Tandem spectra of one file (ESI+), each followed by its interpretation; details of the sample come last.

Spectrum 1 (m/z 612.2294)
205.086,100 C12H13O3+ / 173.060,54 C11H9O2+ / 167.071,35 C9H11O3+ / 217.086,30 C13H13O3+ / 265.107,22 C14H17O5+ / 235.097,19 C13H15O4+ / 206.090,14 / 190.063,11 C11H10O3+• / 81.034,10 C5H5O+ / 107.049,9 C7H7O+ / 145.065,9 C10H9O+ / 247.097,7 C14H15O4+ / 174.063,6 / 70.066,6
Annotation: Ion C28H38NO14+, likely [M+NH4]+ of C28H34O14; structure open. Estimated probability 0.99. Retention 171 s.
Chance of each structure for C28H34O14 [M+NH4]+: COc1cc(C2OCC3C(c4cc(OC)c(OC5OC(C(=O)O)C(O)C(O)C5O)c(OC)c4)OCC23)cc(OC)c1O (in silico), p=10% | other, p=90%

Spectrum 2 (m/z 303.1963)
97.065,100 C6H9O+ / 303.196,71 precursor / 109.065,60 C7H9O+ / 95.086,15 C7H11+ / 123.081,15 C8H11O+ / 81.070,14 C6H9+ / 113.060,11 C6H9O2+ / 121.101,11 C9H13+ / 109.101,10 C8H13+ / 107.086,10 C8H11+ / 93.070,9 C7H9+ / 99.044,8 C5H7O2+ / 106.086,8 / 99.081,8 C6H11O+
Annotation: Ion C19H27O3+, likely [M+H]+ of C19H26O3; structure open. Estimated probability 0.94. Retention 185 s.
Chance of each structure for C19H26O3 [M+H]+: Testololactone, CC12CCC3C(CCC4=CC(=O)CCC43C)C1CCC(=O)O2, p=10% | 16alpha-hydroxyandrost-4-ene-3,17-dione, CC12CCC3C(CCC4=CC(=O)CCC43C)C1CC(O)C2=O, p=7% | CC12CCC3C(CCC4=CC(=O)CCC43C)C1CC(=O)OC2, p=3% | CC1CC2=CC(=O)CCC2(C)C2CCC3(C)C(=O)OCC3C12, p=3% | other, p=77%

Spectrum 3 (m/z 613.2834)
126.022,100 C2H8NO3S+ / 462.268,99 / 337.253,82 / 319.243,46 / 209.133,38 / 227.143,32 C16H19O+ / 208.064,31 C7H14NO4S+ / 463.271,29 / 480.279,27 / 338.257,22 / 159.117,17 C12H15+ / 213.164,17 C16H21+ / 199.148,17 C15H19+ / 227.180,13 C17H23+
Annotation: Ion C26H49N2O10S2+, likely [M+NH4]+ of C26H45NO10S2; structure open. Likely class: Steroids and steroid derivatives. Estimated probability 0.90. Retention 191 s.
Chance of each structure for C26H45NO10S2 [M+NH4]+: CC(CCC(=O)NCCS(=O)(=O)O)C1CCC2C3C(OS(=O)(=O)O)C(O)C4CC(O)CCC4(C)C3CCC12C, p=14% | other, p=86%

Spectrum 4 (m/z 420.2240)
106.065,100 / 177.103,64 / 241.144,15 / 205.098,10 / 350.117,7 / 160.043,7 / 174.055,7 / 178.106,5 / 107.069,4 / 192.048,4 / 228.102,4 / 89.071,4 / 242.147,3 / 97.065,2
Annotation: Unknown. Retention 154 s.

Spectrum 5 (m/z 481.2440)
305.212,100 C19H29O3+ / 97.065,50 C6H9O+ / 109.065,28 C7H9O+ / 306.215,23 / 287.201,21 C19H27O2+ / 269.190,14 C19H25O+ / 141.018,14 C6H5O4+ / 85.029,11 C4H5O2+ / 113.023,8 C5H5O3+ / 215.143,8 C15H19O+ / 145.101,5 C11H13+ / 251.180,5 C19H23+ / 123.081,5 C8H11O+ / 288.204,5
Annotation: Ion C25H37O9+, likely [M+H]+ of C25H36O9; structure open. Likely class: Steroids and steroid derivatives. Estimated probability 0.97. Retention 175 s.

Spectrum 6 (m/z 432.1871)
177.055,100 C10H9O3+ / 203.107,34 C13H15O2+ / 239.128,33 C13H19O4+ / 221.118,23 C13H17O3+ / 145.029,23 C9H5O2+ / 97.065,7 C6H9O+ / 178.058,6 / 123.044,6 C7H7O2+ / 123.081,5 C8H11O+ / 240.132,5 / 204.110,5 / 99.044,4 / 169.086,4 / 111.081,4
Annotation: Ion C19H30NO10+, likely [M+NH4]+ of C19H26O10; structure open. Estimated probability 0.95. Retention 172 s.

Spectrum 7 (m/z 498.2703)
305.212,100 C19H29O3+ / 97.065,30 C6H9O+ / 306.215,22 / 287.201,21 C19H27O2+ / 109.065,16 C7H9O+ / 141.018,11 C6H5O4+ / 269.190,11 C19H25O+ / 85.029,8 C4H5O2+ / 113.023,5 C5H5O3+ / 87.044,5 C4H7O2+ / 288.204,4 / 251.180,4 / 215.143,4 / 89.060,3
Annotation: Ion C25H40NO9+, likely [M+NH4]+ of C25H36O9; structure open. Likely class: Steroids and steroid derivatives. Estimated probability 0.95. Retention 174 s.

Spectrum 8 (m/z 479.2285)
303.196,100 C19H27O3+ / 97.065,63 C6H9O+ / 109.065,27 C7H9O+ / 304.199,23 / 141.018,22 C6H5O4+ / 285.185,14 C19H25O2+ / 85.029,13 C4H5O2+ / 113.023,8 C5H5O3+ / 267.175,5 C19H23O+ / 123.081,5 C8H11O+ / 98.068,4 / 159.029,4 / 73.029,3 / 286.189,3
Annotation: Ion C25H35O9+, likely [M+H]+ of C25H34O9; structure open. Likely class: Steroids and steroid derivatives. Estimated probability 0.98. Retention 184 s.
Chance of each structure for C25H34O9 [M+H]+: 4-Hadg, CC12CCC3C(CCC4=C(OC5OC(C(=O)O)C(O)C(O)C5O)C(=O)CCC43C)C1CCC2=O, p=7% | CC12CCC(=O)C=C1CCC1C2CCC2(C)C(OC3OC(C(=O)O)C(O)C(O)C3O)C(=O)CC12 (in silico), p=3% | other, p=90%

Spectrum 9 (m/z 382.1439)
106.065,100 C7H8N+ / 178.087,59 C10H12NO2+ / 160.043,55 C6H10NO2S+ / 206.082,29 C11H12NO3+ / 223.108,29 C11H15N2O3+ / 333.091,26 C16H17N2O4S+ (CH7NO lost) / 127.050,22 C5H7N2O2+ / 201.066,19 C11H9N2O2+ / 233.093,15 C12H13N2O3+ / 365.117,11 C17H21N2O5S+ (NH3 lost) / 87.027,11 C4H7S+ / 247.075,10 C9H15N2O4S+ / 173.071,9 C10H9N2O+ / 146.060,9 C9H8NO+
Annotation: Ion C17H24N3O5S+, likely [M+H]+ of C17H23N3O5S; structure open. Likely class: Carboxylic acids and derivatives. Estimated probability 0.80. Retention 152 s.
Chance of each structure for C17H23N3O5S [M+H]+: COC(=O)C(NC(=O)C(N)c1ccccc1)C1NC(C(=O)O)C(C)(C)S1 (in silico), p=14% | other, p=86%

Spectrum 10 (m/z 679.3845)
126.022,100 C2H8NO3S+ / 464.284,85 / 465.287,32 / 161.133,23 C12H17+ / 81.070,21 C6H9+ / 208.064,21 C7H14NO4S+ / 201.164,21 C15H21+ / 135.117,18 C10H15+ / 339.269,18 C24H35O+ / 175.148,16 C13H19+ / 215.180,14 C16H23+ / 147.117,13 C11H15+ / 149.133,12 C11H17+ / 177.128,11 C12H17O+
Annotation: Ion C32H59N2O11S+, likely [M+NH4]+ of C32H55NO11S; structure open. Likely class: Steroids and steroid derivatives. Estimated probability 0.94. Retention 191 s.
Chance of each structure for C32H55NO11S [M+NH4]+: CC(CCC(=O)NCCS(=O)(=O)O)C1CCC2C3C(O)CC4CC(OC5OC(CO)C(O)C(O)C5O)CCC4(C)C3CCC12C (in silico), p=9% | CC(CCC(=O)NCCS(=O)(=O)O)C1CCC2C3C(OC4OC(CO)C(O)C(O)C4O)CC4CC(O)CCC4(C)C3CCC12C (in silico), p=3% | other, p=88%

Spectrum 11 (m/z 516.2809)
141.018,100 C6H5O4+ / 287.201,82 C19H27O2+ / 269.190,77 C19H25O+ / 146.081,54 / 259.166,48 / 86.097,44 / 251.180,36 C19H23+ / 305.212,36 C19H29O3+ / 116.071,34 / 287.161,33 / 70.066,22 / 159.029,20 C6H7O5+ / 270.194,18 / 241.195,18 C18H25+
Annotation: Ion formula C25H42NO10+; adduct and structure open. Estimated probability 0.95. Retention 158 s.

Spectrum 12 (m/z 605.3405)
86.097,100 C5H12N+ / 116.071,96 C5H10NO2+ / 295.166,73 C15H23N2O4+ / 229.155,60 C11H21N2O3+ / 265.155,54 C14H21N2O3+ / 323.161,52 C16H23N2O5+ / 251.139,44 C13H19N2O3+ / 313.176,43 C15H25N2O5+ / 279.134,35 C14H19N2O4+ / 293.150,33 C15H21N2O4+ / 221.129,30 C12H17N2O2+ / 269.150,29 C13H21N2O4+ / 187.144,28 C9H19N2O2+ / 331.187,28 C15H27N2O6+
Annotation: Ion C27H49N4O11+, likely [M+H]+ of C27H48N4O11; structure open. Likely class: Carboxylic acids and derivatives. Estimated probability 0.91. Retention 150 s.

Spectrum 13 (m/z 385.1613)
206.082,100 C11H12NO3+ / 188.071,28 C11H10NO2+ / 160.076,25 C10H10NO+ / 207.085,13 / 146.060,7 C9H8NO+ / 118.065,7 C8H8N+ / 130.065,7 / 85.029,3 C4H5O2+ / 189.074,3 / 161.079,3 / 86.097,3 / 207.066,3 C11H11O4+ / 170.060,2 / 251.139,2
Annotation: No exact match. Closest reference: Cnidioside A, O=C(O)CCc1cc2ccoc2cc1OC1OC(CO)C(O)C(O)C1O ([M+NH4]+ 386.1446), shifted by -0.9840 (+HN -O). Likely C17H21NO8, observed as [M+NH4]+. The formula is firmer than the structure. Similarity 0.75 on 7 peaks. Retention 147 s.

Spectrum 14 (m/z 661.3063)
301.153,100 C15H22N2NaO3+ / 358.174,94 C17H25N3NaO4+ / 398.205,94 C20H29N3NaO4+ / 188.068,83 C9H11NNaO2+ / 70.066,75 C4H8N+ / 455.228,72 / 400.185,64 C19H27N3NaO5+ / 177.055,60 C10H9O3+ / 138.053,58 C5H9NNaO2+ / 258.096,43 C9H17NNaO6+ / 285.121,37 C14H18N2NaO3+ / 661.304,37 precursor / 497.237,37 / 499.255,37
Annotation: Ion C30H46N4NaO11+, likely [M+Na]+ of C30H46N4O11; structure open. Likely class: Carboxylic acids and derivatives. Estimated probability 0.93. Retention 159 s.
Chance of each structure for C30H46N4O11 [M+Na]+: CC(C)CC(NC(=O)C(NCC(=O)C(O)C(O)C(O)CO)C(C)O)C(=O)NC(Cc1ccccc1)C(=O)N1CCCC1C(=O)O (in silico), p=15% | other, p=85%

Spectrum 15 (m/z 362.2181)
135.117,100 C10H15+ / 195.138,73 C12H19O2+ / 73.029,37 / 177.128,21 C12H17O+ / 125.060,17 C7H9O2+ / 139.076,13 C8H11O2+ / 115.039,13 C5H7O3+ / 93.070,12 C7H9+ / 136.120,12 / 133.101,11 C10H13+ / 196.141,11 / 79.054,11 C6H7+ / 149.133,9 C11H17+ / 97.065,8 C6H9O+
Annotation: Level 3: related to the [M+NH4]+ ion of 2-[2-[(Z)-pent-2-enyl]-3-[3,4,5-trihydroxy-6-(hydroxymethyl)oxan-2-yl]oxycyclopentyl]acetic acid, CCC=CCC1C(CC(=O)O)CCC1OC1OC(CO)C(O)C(O)C1O, with -CH2O (-30.0106 Da). So [M+NH4]+ of C17H28O7. The scaffold is a hypothesis. Retention 188 s.

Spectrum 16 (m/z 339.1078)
177.055,100 C10H9O3+ / 145.029,15 C9H5O2+ / 178.058,13 / 116.071,7 / 97.029,2 / 225.160,2 / 70.066,2 / 86.097,2 / 146.032,2 / 207.065,1
Annotation: Ion formula C16H19O8+; adduct and structure open. Likely class: Cinnamic acids and derivatives. Estimated probability 0.99. Retention 161 s.

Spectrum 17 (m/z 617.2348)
177.055,100 C10H9O3+ / 145.029,21 C9H5O2+ / 178.058,10 / 265.155,8 C14H21N2O3+ / 441.184,2 / 146.032,2 / 248.128,2 / 72.081,2 / 117.034,1 / 266.159,1 / 291.134,1
Annotation: Ion formula C30H37N2O12+; adduct and structure open. Estimated probability 0.99. Retention 170 s.

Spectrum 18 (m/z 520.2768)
86.097,100 C5H12N+ / 177.055,62 C10H9O3+ / 240.135,51 C11H18N3O3+ / 120.081,36 C8H10N+ / 116.071,29 C5H10NO2+ / 145.029,22 C9H5O2+ / 97.065,21 C6H9O+ / 263.140,17 C14H19N2O3+ / 123.081,16 C8H11O+ / 109.065,13 C7H9O+ / 121.101,10 C9H13+ / 95.049,10 C6H7O+ / 111.081,10 C7H11O+ / 123.117,10 C9H15+
Annotation: Ion C25H38N5O7+, likely [M+H]+ of C25H37N5O7; structure open. Likely class: Carboxylic acids and derivatives. Estimated probability 0.96. Retention 184 s.

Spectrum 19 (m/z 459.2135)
177.055,100 C10H9O3+ / 265.155,29 C14H21N2O3+ / 145.029,19 C9H5O2+ / 178.058,11 / 266.159,6 / 248.129,4 / 89.060,3 / 72.081,3 / 291.134,3 / 441.203,2 / 89.108,2 / 133.086,2 / 146.032,2 / 86.097,2
Annotation: Best ion formula, uncertain: C24H31N2O7+. Estimated probability 0.50. Retention 169 s.

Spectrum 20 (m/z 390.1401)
105.034,100 C7H5O+ / 179.071,65 C10H11O3+ / 197.081,31 C10H13O4+ / 141.018,10 C6H5O4+ / 106.037,8 / 180.074,8 / 149.024,6 C8H5O3+ / 123.044,5 C7H7O2+ / 198.084,4 / 85.029,3 / 116.071,3 / 120.081,3 / 113.023,2 / 159.029,1
Annotation: Ion C16H24NO10+, likely [M+NH4]+ of C16H20O10; structure open. Likely class: Organooxygen compounds. Estimated probability 0.98. Retention 145 s.
Chance of each structure for C16H20O10 [M+NH4]+: O=C(OCC(O)COC1OC(C(=O)O)C(O)C(O)C1O)c1ccccc1, p=30% | O=C(OCC(CO)OC1OC(C(=O)O)C(O)C(O)C1O)c1ccccc1 (in silico), p=9% | other, p=61%

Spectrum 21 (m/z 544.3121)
297.222,100 C21H29O+ / 146.060,88 / 315.232,57 C21H31O2+ / 141.018,46 C6H5O4+ / 81.070,42 C6H9+ / 255.211,35 C19H27+ / 147.064,33 / 299.238,27 C21H31O+ / 315.196,26 / 281.227,26 C21H29+ / 174.055,25 C10H8NO2+ / 279.211,25 C21H27+ / 298.225,24 / 162.055,22 C9H8NO2+
Annotation: Ion formula C27H46NO10+; adduct and structure open. Estimated probability 0.94. Retention 173 s.

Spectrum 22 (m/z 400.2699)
329.212,100 C21H29O3+ (H9NO3 lost) / 123.081,66 C8H11O+ / 311.201,63 C21H27O2+ (H11NO4 lost) / 347.222,59 C21H31O4+ (2 H2O + NH3 lost) / 115.076,48 C6H11O2+ / 86.097,47 C5H12N+ / 97.065,46 C6H9O+ / 400.271,42 precursor / 107.086,42 C8H11+ / 95.086,41 C7H11+ / 121.101,36 C9H13+ / 109.101,35 C8H13+ / 147.117,34 C11H15+ / 133.101,33 C10H13+
Annotation: Best ion formula, uncertain: C21H38NO6+. Estimated probability 0.82. Retention 181 s.

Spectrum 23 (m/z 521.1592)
177.055,100 C10H9O3+ / 145.029,29 C9H5O2+ / 178.058,11 / 265.155,7 C14H21N2O3+ / 345.112,6 / 116.071,6 C5H10NO2+ / 151.039,4 C8H7O3+ / 120.081,4 / 231.134,4 / 263.140,4 / 86.097,4 / 97.065,3 / 109.065,3 / 123.081,3
Annotation: Ion C24H29N2O9S+, likely [M+H]+ of C24H28N2O9S; structure open. Likely class: Cinnamic acids and derivatives. Estimated probability 0.94. Retention 172 s.
Chance of each structure for C24H28N2O9S [M+H]+: COc1cc(C=CC(=O)NCCCCNC(=O)C=Cc2ccc(OS(=O)(=O)O)c(OC)c2)ccc1O (in silico), p=14% | other, p=86%

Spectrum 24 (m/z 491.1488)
147.044,100 C9H7O2+ / 177.055,47 C10H9O3+ / 345.112,14 / 145.029,12 C9H5O2+ / 148.048,9 / 265.155,9 C14H21N2O3+ / 248.129,6 C14H18NO3+ / 119.049,6 C8H7O+ / 178.058,6 / 235.144,5 C13H19N2O2+ / 72.081,4 C4H10N+ / 97.065,3 / 123.081,3 / 346.115,3
Annotation: Ion C23H27N2O8S+, likely [M+H]+ of C23H26N2O8S; structure open. Likely class: Cinnamic acids and derivatives. Estimated probability 0.96. Retention 176 s.
Chance of each structure for C23H26N2O8S [M+H]+: COc1cc(C=CC(=O)NCCCCNC(=O)C=Cc2ccc(OS(=O)(=O)O)cc2)ccc1O (in silico), p=17% | COc1cc(C=CC(=O)N(CCCCN)C(=O)C=Cc2ccc(OS(=O)(=O)O)cc2)ccc1O (in silico), p=3% | other, p=80%

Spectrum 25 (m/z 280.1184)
177.055,100 C10H9O3+ / 145.029,25 C9H5O2+ / 245.139,12 / 178.058,11 / 227.128,5 / 121.101,4 C9H13+ / 234.124,4 / 146.032,3 / 123.081,3 / 163.112,2 / 207.102,2 / 246.142,2 / 149.023,2 / 81.070,2
Annotation: Ion formula C14H18NO5+; adduct and structure open. Estimated probability 0.96. Retention 158 s.

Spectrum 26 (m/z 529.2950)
209.133,100 / 126.022,25 C2H8NO3S+ / 333.222,19 / 351.232,17 / 210.136,16 / 476.247,11 C26H38NO5S+ (2 H2O + NH3 lost) / 227.143,8 C16H19O+ / 119.086,7 C9H11+ / 315.211,7 / 199.148,6 C15H19+ / 334.225,6 / 352.236,4 / 477.250,4 / 494.258,3
Annotation: Ion C26H45N2O7S+, likely [M+NH4]+ of C26H41NO7S; structure open. Likely class: Steroids and steroid derivatives. Estimated probability 0.96. Retention 190 s.

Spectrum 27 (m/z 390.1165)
149.024,100 C8H5O3+ / 105.034,34 C7H5O+ / 179.071,29 C10H11O3+ / 116.071,24 C5H10NO2+ / 390.116,21 precursor / 228.064,18 C11H11NNaO3+ / 162.022,16 / 97.065,16 C6H9O+ / 71.086,16 C5H11+ / 86.097,15 C5H12N+ / 197.081,15 C10H13O4+ / 120.081,14 C8H10N+ / 57.070,12 C4H9+ / 130.065,12 C9H8N+
Annotation: Ion C17H21NNaO8+, likely [M+Na]+ of C17H21NO8; structure open. Another ion of the same compound would help confirm this. Estimated probability 0.92. Retention 148 s.

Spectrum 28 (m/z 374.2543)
374.254,100 precursor / 135.117,64 C10H15+ / 97.065,49 C6H9O+ / 123.081,37 C8H11O+ / 85.029,33 C4H5O2+ / 95.086,33 C7H11+ / 81.070,31 C6H9+ / 107.086,31 C8H11+ / 93.070,29 C7H9+ / 109.101,27 C8H13+ / 99.044,25 C5H7O2+ / 113.060,24 C6H9O2+ / 111.081,23 C7H11O+ / 121.101,23 C9H13+
Annotation: Level 3: CAR 12:1;O2 | C19H35NO6 | [M+H]+. The places of the oxygens and of any double bond are not determined. Retention 186 s.

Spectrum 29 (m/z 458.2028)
151.076,100 C9H11O2+ / 177.055,69 C10H9O3+ / 247.133,37 C15H19O3+ / 265.144,22 C15H21O4+ / 145.029,17 C9H5O2+ / 178.058,15 / 281.150,12 / 152.079,10 / 265.156,9 / 141.018,9 C6H5O4+ / 86.097,7 / 248.137,7 / 89.060,6 C4H9O2+ / 89.107,6
Annotation: Ion C21H32NO10+, likely [M+NH4]+ of C21H28O10; structure open. Estimated probability 0.97. Retention 182 s.

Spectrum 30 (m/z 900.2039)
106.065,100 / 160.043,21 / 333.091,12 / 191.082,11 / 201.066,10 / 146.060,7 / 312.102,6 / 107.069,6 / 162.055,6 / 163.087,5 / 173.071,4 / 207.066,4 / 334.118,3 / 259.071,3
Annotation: Unassigned. Retention 186 s.

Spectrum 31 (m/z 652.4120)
89.060,100 C4H9O2+ / 133.086,47 C6H13O3+ / 87.044,14 C4H7O2+ / 177.112,8 C8H17O4+ / 90.063,4 / 131.071,4 C6H11O3+ / 134.089,3 / 73.065,2 C4H9O+ / 175.097,2 C8H15O4+ / 117.091,1 C6H13O2+ / 107.070,1
Annotation: [M+NH4]+ of C28H58O15. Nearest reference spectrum HO-PEG14-OH, OCCOCCOCCOCCOCCOCCOCCOCCOCCOCCOCCOCCOCCOCCO; the fit is partial, so an isomer is as likely. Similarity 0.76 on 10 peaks. Retention 159 s.

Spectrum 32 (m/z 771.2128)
207.065,100 C11H11O4+ / 175.039,48 C10H7O3+ / 147.044,12 C9H7O2+ / 208.069,11 / 119.049,7 C8H7O+ / 176.043,4 / 283.061,4 C16H11O5+ / 249.076,3 / 313.071,3 / 301.071,3 / 337.071,3 / 177.055,2 / 91.054,2 / 307.061,2
Annotation: Ion formula C37H39O18+; adduct and structure open. Likely class: Flavonoids. Estimated probability 0.99. Retention 166 s.

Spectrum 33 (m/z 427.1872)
177.055,100 C10H9O3+ / 265.155,36 C14H21N2O3+ / 163.039,24 C9H7O3+ / 145.029,24 C9H5O2+ / 251.139,15 C13H19N2O3+ / 178.058,12 / 89.107,7 C4H13N2+ / 266.159,6 / 72.081,6 C4H10N+ / 248.128,5 C14H18NO3+ / 234.113,4 / 146.032,2 / 164.043,2 / 252.143,2
Annotation: Ion C23H27N2O6+, likely [M+H]+ of C23H26N2O6; structure open. Estimated probability 1.00. Retention 181 s.
Chance of each structure for C23H26N2O6 [M+H]+: COc1cc(C=CC(=O)NCCCCNC(=O)C=Cc2ccc(O)c(O)c2)ccc1O (in silico), p=20% | other, p=80%

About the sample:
Sample origin: Mus musculus
Mass spectrometer: Q Exactive
Study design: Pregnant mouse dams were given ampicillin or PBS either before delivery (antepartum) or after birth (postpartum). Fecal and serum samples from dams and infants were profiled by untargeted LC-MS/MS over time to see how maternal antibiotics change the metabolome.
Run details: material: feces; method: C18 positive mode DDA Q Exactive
Dataset: Maternal Infant Mouse Antibiotics
MassIVE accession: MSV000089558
